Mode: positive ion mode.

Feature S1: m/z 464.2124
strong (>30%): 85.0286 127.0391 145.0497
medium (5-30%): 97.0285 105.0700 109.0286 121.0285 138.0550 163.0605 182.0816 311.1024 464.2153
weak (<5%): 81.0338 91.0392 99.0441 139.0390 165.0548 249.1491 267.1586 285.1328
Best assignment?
Ion C20H34NO11+, likely [M+NH4]+ of C20H30O11; structure open. Likely class: Organooxygen compounds. (p = 0.97). Elutes at 117 s.
Peak assignments: 464.2153 = C20H34NO11+ (precursor); 285.1328 = C14H21O6+; 267.1586 = C15H23O4+; 249.1491 = C15H21O3+; 182.0816 = C9H12NO3+; 163.0605 = C6H11O5+; 145.0497 = C6H9O4+; 139.0390 = C7H7O3+; 127.0391 = C6H7O3+; 121.0285 = C7H5O2+; 109.0286 = C6H5O2+; 105.0700 = C8H9+; 99.0441 = C5H7O2+; 97.0285 = C5H5O2+; 91.0392 = C3H7O3+; 85.0286 = C4H5O2+
Candidates for C20H30O11 [M+NH4]+, with the chance of each: 0.13 OCC1OC(OCC2OC(OCCc3ccccc3)C(O)C(O)C2O)C(O)C(O)C1O; 0.07 Phenethyl sophoroside, OCC1OC(OC2C(OCCc3ccccc3)OC(CO)C(O)C2O)C(O)C(O)C1O; 0.80 something else

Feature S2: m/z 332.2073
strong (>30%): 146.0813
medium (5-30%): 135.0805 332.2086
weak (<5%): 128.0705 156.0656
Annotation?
Formula only (level 4): ion C16H30NO6+; adduct uncertain. Elutes at 122 s.
Peak assignments: 332.2086 = C16H30NO6+ (precursor); 146.0813 = C6H12NO3+; 135.0805 = C9H11O+; 128.0705 = C6H10NO2+

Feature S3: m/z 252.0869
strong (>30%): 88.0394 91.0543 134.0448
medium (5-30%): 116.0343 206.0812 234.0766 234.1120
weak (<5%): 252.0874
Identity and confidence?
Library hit: Phenylacetylaspartic acid; C12H13NO5; [M+H]+; OC(=O)C(CC(=O)O)NC(=O)Cc1ccccc1. Stereochemistry is not determined. Class: Carboxylic acids and derivatives. Elutes at 115 s.
Peak assignments: 252.0874 = C12H14NO5+ (precursor); 234.0766 = C12H12NO4+ loss of H2O; 206.0812 = C11H12NO3+ loss of CH2O2; 134.0448 = C4H8NO4+ (piece *NC(CC(=O)O)C(=O)O); 116.0343 = C4H6NO3+; 91.0543 = C7H7+ benzyl/tropylium; 88.0394 = C3H6NO2+

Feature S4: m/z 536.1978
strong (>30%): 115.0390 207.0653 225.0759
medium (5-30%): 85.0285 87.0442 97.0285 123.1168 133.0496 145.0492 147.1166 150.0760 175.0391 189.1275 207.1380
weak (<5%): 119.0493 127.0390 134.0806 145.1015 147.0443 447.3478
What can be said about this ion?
Ion C22H34NO14+, likely [M+NH4]+ of C22H30O14; structure open. Likely class: Organooxygen compounds. (p = 1.00). Elutes at 113 s.
Peak assignments: 225.0759 = C11H13O5+; 207.1380 = C13H19O2+; 207.0653 = C11H11O4+; 189.1275 = C13H17O+; 175.0391 = C10H7O3+; 150.0760 = C5H12NO4+; 147.1166 = C11H15+; 145.0492 = C6H9O4+; 133.0496 = C5H9O4+; 123.1168 = C9H15+; 115.0390 = C5H7O3+; 97.0285 = C5H5O2+; 87.0442 = C4H7O2+; 85.0285 = C4H5O2+
Candidates for C22H30O14 [M+NH4]+, with the chance of each: 0.11 COc1cc(C=CC(=O)O)cc(OC)c1OC1OC(CO)C(O)C(O)C1OC1OCC(O)(CO)C1O (in silico); 0.89 something else

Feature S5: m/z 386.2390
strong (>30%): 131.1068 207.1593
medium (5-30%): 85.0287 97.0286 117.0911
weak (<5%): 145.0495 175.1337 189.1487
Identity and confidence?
Ion C16H36NO9+, likely [M+NH4]+ of C16H32O9; structure open. (p = 0.99). Elutes at 125 s.
Peak assignments: 207.1593 = C10H23O4+; 189.1487 = C10H21O3+; 175.1337 = C9H19O3+; 131.1068 = C7H15O2+; 117.0911 = C6H13O2+; 97.0286 = C5H5O2+; 85.0287 = C4H5O2+

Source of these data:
Organism: Cucumis melo
Acquired on: Q Exactive
Material: leaf 6
Treatment: Pseudomonas 1606 and 3610 together
Study: bacterized plants
